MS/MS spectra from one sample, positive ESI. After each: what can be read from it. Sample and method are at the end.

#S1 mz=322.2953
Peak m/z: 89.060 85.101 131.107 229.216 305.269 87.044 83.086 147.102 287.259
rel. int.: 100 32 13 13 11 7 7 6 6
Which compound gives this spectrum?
Fragments: 229.216 C14H29O2+, 131.107 C7H15O2+, 85.101 C6H13+. Ion C17H40NO4+, likely [M+NH4]+ of C17H36O4; structure open. RT = 10.7 min.
Ranked candidates for C17H36O4 [M+NH4]+: CCCCCCCCCCOCCOCCOCC(C)O (in silico) (0.16); not listed (0.84)

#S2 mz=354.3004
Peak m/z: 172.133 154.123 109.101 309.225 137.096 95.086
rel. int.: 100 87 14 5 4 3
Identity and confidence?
Assigned ions: 172.133 C9H18NO2+, 154.123 C9H16NO+, 137.096 C9H13O+, 109.101 C8H13+. The ion is C21H40NO3+. RT = 10.7 min

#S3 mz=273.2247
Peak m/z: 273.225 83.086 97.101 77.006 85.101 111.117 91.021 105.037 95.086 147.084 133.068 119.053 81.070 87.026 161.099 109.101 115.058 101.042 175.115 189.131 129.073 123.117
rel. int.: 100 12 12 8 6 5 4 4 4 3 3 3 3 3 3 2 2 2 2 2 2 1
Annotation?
Assigned ions: 97.101 C7H13+, 83.086 C6H11+. Ion C16H33OS+, likely [M+H]+ of C16H32OS; structure open. RT = 10.8 min

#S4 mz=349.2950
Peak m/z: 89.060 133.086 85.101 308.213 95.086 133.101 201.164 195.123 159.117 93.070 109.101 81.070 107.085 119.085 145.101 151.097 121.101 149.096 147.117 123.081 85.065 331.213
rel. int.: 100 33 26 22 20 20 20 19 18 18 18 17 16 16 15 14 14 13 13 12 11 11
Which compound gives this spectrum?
Fragments: 195.123 C8H19O5+, 159.117 C12H15+, 133.101 C10H13+, 95.086 C7H11+, 93.070 C7H9+, 85.101 C6H13+. Ion C19H41O5+, likely [M+H]+ of C19H40O5; structure open. RT = 10.8 min.
Ranked candidates for C19H40O5 [M+H]+: 2-[2-[2-(2-undecoxyethoxy)ethoxy]ethoxy]ethanol, CCCCCCCCCCCOCCOCCOCCOCCO (0.54); 2-[2-[2-[2-(3-methyldecoxy)ethoxy]ethoxy]ethoxy]ethanol, CCCCCCCC(C)CCOCCOCCOCCOCCO (0.05); not listed (0.41)

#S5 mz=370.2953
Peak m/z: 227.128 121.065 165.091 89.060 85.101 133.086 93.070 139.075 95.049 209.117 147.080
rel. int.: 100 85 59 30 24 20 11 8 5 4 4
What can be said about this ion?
Fragments: 227.128 C12H19O4+, 165.091 C10H13O2+, 139.075 C8H11O2+, 121.065 C8H9O+, 93.070 C7H9+, 85.101 C6H13+. Ion C21H40NO4+, likely [M+NH4]+ of C21H36O4; structure open. Likely class: Phenol ethers. RT = 10.8 min.
Ranked candidates for C21H36O4 [M+NH4]+: CCCCCCC(C)(C)c1ccc(OCCOCCOCCO)cc1 (0.29); not listed (0.71)

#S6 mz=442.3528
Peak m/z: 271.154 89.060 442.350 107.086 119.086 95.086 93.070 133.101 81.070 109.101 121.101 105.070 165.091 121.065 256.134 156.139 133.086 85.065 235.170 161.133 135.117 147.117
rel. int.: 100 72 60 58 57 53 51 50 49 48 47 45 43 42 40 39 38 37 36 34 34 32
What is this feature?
Fragments: 271.154 C14H23O5+, 119.086 C9H11+, 107.086 C8H11+. The ion is C25H48NO5+. RT = 10.8 min

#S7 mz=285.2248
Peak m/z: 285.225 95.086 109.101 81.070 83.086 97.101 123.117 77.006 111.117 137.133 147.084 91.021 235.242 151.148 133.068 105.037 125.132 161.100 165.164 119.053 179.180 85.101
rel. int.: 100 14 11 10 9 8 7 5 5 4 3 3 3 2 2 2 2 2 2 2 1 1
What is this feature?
Assigned ions: 109.101 C8H13+, 95.086 C7H11+. Ion C17H33OS+, likely [M+H]+ of C17H32OS; structure open. RT = 10.8 min

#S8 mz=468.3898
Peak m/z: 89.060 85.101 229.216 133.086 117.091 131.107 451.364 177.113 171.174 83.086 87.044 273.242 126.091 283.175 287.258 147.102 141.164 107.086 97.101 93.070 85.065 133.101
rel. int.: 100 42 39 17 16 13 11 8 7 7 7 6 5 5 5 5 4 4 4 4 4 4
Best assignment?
Main product ions: 229.216 C14H29O2+, 85.101 C6H13+. Ion C24H54NO7+, likely [M+NH4]+ of C24H50O7; structure open. RT = 10.8 min

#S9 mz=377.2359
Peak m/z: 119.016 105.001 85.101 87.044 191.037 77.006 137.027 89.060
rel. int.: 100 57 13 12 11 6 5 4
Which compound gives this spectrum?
Main product ions: 191.037 C7H11O4S+, 119.016 C4H7O2S+, 105.001 C3H5O2S+, 87.044 C4H7O2+, 85.101 C6H13+, 77.006 C2H5OS+. Ion C19H37O5S+, likely [M+H]+ of C19H36O5S; structure open. Likely class: Carboxylic acids and derivatives. RT = 10.9 min

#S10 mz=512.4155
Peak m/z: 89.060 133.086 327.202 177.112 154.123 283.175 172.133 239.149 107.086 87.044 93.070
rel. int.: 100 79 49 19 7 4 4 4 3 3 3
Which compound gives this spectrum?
Fragments: 327.202 C14H31O8+, 177.112 C8H17O4+, 133.086 C6H13O3+, 89.060 C4H9O2+. Ion C26H58NO8+, likely [M+NH4]+ of C26H54O8; structure open. Likely class: Organooxygen compounds. RT = 10.9 min.
Ranked candidates for C26H54O8 [M+NH4]+: Dodecylheptaglycol, CCCCCCCCCCCCOCCOCCOCCOCCOCCOCCOCCO (0.30); CCCCCCCCCCC(C)OCCOCCOCCOCCOCCOCCOCCO (in silico) (0.05); not listed (0.65)

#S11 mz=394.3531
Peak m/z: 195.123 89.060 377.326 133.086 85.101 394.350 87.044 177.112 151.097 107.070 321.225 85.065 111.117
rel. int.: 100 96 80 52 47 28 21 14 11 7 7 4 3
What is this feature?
Peaks explained: 377.326 C21H45O5+, 195.123 C8H19O5+, 85.101 C6H13+. Ion C21H48NO5+, likely [M+NH4]+ of C21H44O5; structure open. RT = 10.9 min.
Ranked candidates for C21H44O5 [M+NH4]+: 2-[2-[2-(2-tridecoxyethoxy)ethoxy]ethoxy]ethanol, CCCCCCCCCCCCCOCCOCCOCCOCCO (0.39); 2-[2-[2-[2-(11-methyldodecoxy)ethoxy]ethoxy]ethoxy]ethanol, CC(C)CCCCCCCCCCOCCOCCOCCOCCO (0.11); CCCCCCCCCC(C)CCOCCOCCOCCOCCO (in silico) (0.03); not listed (0.47)

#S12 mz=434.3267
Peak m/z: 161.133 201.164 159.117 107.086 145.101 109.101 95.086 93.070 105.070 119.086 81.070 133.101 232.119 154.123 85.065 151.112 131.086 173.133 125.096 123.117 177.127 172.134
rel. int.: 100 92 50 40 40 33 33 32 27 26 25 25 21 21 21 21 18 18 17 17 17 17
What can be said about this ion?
The ion is C26H44NO4+. RT = 10.9 min

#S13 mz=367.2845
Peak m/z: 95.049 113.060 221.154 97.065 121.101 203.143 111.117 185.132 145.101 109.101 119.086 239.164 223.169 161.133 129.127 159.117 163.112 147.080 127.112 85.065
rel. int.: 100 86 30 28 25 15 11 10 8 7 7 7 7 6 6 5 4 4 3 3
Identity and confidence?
The ion is C22H39O4+. RT = 10.9 min

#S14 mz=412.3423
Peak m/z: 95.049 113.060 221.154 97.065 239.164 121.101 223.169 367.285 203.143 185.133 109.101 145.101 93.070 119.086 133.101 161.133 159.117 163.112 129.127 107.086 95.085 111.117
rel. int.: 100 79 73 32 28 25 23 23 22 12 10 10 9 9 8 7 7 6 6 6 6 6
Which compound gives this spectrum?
Peaks explained: 221.154 C14H21O2+, 113.060 C6H9O2+, 97.065 C6H9O+, 95.049 C6H7O+. The ion is C24H46NO4+. RT = 10.9 min

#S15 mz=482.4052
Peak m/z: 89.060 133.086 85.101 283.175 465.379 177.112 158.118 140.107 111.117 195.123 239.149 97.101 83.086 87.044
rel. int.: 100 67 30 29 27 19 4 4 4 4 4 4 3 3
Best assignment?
Fragments: 465.379 C25H53O7+, 283.175 C12H27O7+, 85.101 C6H13+. Ion C25H56NO7+, likely [M+NH4]+ of C25H52O7; structure open. RT = 10.9 min.
Ranked candidates for C25H52O7 [M+NH4]+: CCCCCCCCCCCCCOCCOCCOCCOCCOCCOCCO (0.30); CC(C)CCCCCCCCCCOCCOCCOCCOCCOCCOCCO (0.09); not listed (0.61)

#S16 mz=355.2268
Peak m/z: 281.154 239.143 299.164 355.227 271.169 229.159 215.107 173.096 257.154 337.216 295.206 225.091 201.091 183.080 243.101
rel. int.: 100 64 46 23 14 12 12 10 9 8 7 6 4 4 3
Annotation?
Peaks explained: 281.154 C19H21O2+, 239.143 C17H19O+. The ion is C23H31O3+. RT = 11.0 min

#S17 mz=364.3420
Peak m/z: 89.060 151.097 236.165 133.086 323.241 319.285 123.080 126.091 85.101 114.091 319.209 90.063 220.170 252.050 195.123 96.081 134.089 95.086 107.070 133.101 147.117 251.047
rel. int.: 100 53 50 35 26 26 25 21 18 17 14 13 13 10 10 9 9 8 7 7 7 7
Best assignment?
Main product ions: 319.285 C18H39O4+, 151.097 C6H15O4+. The ion is C20H46NO4+. RT = 11.0 min

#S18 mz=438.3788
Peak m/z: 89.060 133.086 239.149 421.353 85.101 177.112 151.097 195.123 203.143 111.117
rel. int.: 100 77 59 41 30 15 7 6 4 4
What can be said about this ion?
Fragments: 421.353 C23H49O6+, 239.149 C10H23O6+, 195.123 C8H19O5+, 151.097 C6H15O4+, 85.101 C6H13+. Ion C23H52NO6+, likely [M+NH4]+ of C23H48O6; structure open. Likely class: Organooxygen compounds. RT = 11.0 min.
Ranked candidates for C23H48O6 [M+NH4]+: 2-[2-[2-[2-(2-tridecoxyethoxy)ethoxy]ethoxy]ethoxy]ethanol, CCCCCCCCCCCCCOCCOCCOCCOCCOCCO (0.30); not listed (0.70)

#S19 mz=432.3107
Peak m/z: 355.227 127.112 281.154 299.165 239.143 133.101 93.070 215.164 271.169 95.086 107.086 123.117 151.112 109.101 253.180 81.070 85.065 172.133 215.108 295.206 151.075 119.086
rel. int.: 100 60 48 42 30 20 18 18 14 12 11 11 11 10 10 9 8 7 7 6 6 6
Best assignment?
Fragment formulas: 355.227 C23H31O3+, 271.169 C18H23O2+, 215.164 C12H23O3+, 133.101 C10H13+, 127.112 C8H15O+, 93.070 C7H9+. The ion is C26H42NO4+. RT = 11.0 min

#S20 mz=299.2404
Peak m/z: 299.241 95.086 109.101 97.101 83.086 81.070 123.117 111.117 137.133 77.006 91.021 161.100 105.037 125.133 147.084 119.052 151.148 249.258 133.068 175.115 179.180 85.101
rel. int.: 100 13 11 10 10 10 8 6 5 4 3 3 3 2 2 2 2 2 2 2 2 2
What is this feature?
Fragments: 109.101 C8H13+, 97.101 C7H13+, 95.086 C7H11+, 83.086 C6H11+. Ion C18H35OS+, likely [M+H]+ of C18H34OS; structure open. RT = 11.0 min

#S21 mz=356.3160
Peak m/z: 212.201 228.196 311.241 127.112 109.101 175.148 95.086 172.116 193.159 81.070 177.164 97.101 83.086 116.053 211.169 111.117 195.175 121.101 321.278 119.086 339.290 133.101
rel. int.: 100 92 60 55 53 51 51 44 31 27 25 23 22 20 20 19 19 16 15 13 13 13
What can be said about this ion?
Peaks explained: 228.196 C13H26NO2+, 212.201 C13H26NO+. The ion is C21H42NO3+. RT = 11.1 min

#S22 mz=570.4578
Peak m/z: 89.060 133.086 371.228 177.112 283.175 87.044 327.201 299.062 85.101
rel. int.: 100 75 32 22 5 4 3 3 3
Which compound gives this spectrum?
Assigned ions: 371.228 C16H35O9+, 283.175 C12H27O7+, 177.112 C8H17O4+, 133.086 C6H13O3+, 89.060 C4H9O2+, 87.044 C4H7O2+. Ion C29H64NO9+, likely [M+NH4]+ of C29H60O9; structure open. RT = 11.1 min.
Ranked candidates for C29H60O9 [M+NH4]+: CCCCCCCCCCCC(C)OCCOCCOCCOCCOCCOCCOCCOCCO (0.26); CCCCCCCCCCCCCOCCOCCOCCOCCOCCOCCOCCOCCO (0.14); CCCCCCCCCCC(CC)OCCOCCOCCOCCOCCOCCOCCOCCO (in silico) (0.04); CCCCCCC(CCCCCC)OCCOCCOCCOCCOCCOCCOCCOCCO (in silico) (0.03); not listed (0.53)

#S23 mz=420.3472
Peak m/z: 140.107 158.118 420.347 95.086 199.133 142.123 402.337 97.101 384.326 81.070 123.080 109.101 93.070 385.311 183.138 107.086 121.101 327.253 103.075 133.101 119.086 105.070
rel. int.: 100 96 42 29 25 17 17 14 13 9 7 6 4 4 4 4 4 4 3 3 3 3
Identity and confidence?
Peaks explained: 158.118 C8H16NO2+, 140.107 C8H14NO+. The ion is C26H46NO3+. RT = 11.1 min

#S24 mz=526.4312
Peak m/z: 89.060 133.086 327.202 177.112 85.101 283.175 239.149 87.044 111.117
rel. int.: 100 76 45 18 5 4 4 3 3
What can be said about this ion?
Fragments: 327.202 C14H31O8+, 283.175 C12H27O7+, 85.101 C6H13+. Ion C27H60NO8+, likely [M+NH4]+ of C27H56O8; structure open. RT = 11.1 min.
Ranked candidates for C27H56O8 [M+NH4]+: CCCCCCCCCCCCCOCCOCCOCCOCCOCCOCCOCCO (0.19); CCCCCCCCCCCC(C)OCCOCCOCCOCCOCCOCCOCCO (in silico) (0.10); not listed (0.71)

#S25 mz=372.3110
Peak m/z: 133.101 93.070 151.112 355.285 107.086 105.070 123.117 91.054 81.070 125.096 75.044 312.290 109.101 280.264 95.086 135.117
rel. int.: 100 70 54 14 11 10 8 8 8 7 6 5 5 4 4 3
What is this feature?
Peaks explained: 133.101 C10H13+, 93.070 C7H9+. The ion is C21H42NO4+. RT = 11.1 min

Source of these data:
Source given for the study: environmental samples
MS platform: Q Exactive
Study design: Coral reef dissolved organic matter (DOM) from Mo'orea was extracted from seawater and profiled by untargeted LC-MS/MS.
Setting: coral reef, Mo'orea
Method: Q Exactive LC-MS/MS, PPL extract
Material: seawater DOM (PPL extract)
Data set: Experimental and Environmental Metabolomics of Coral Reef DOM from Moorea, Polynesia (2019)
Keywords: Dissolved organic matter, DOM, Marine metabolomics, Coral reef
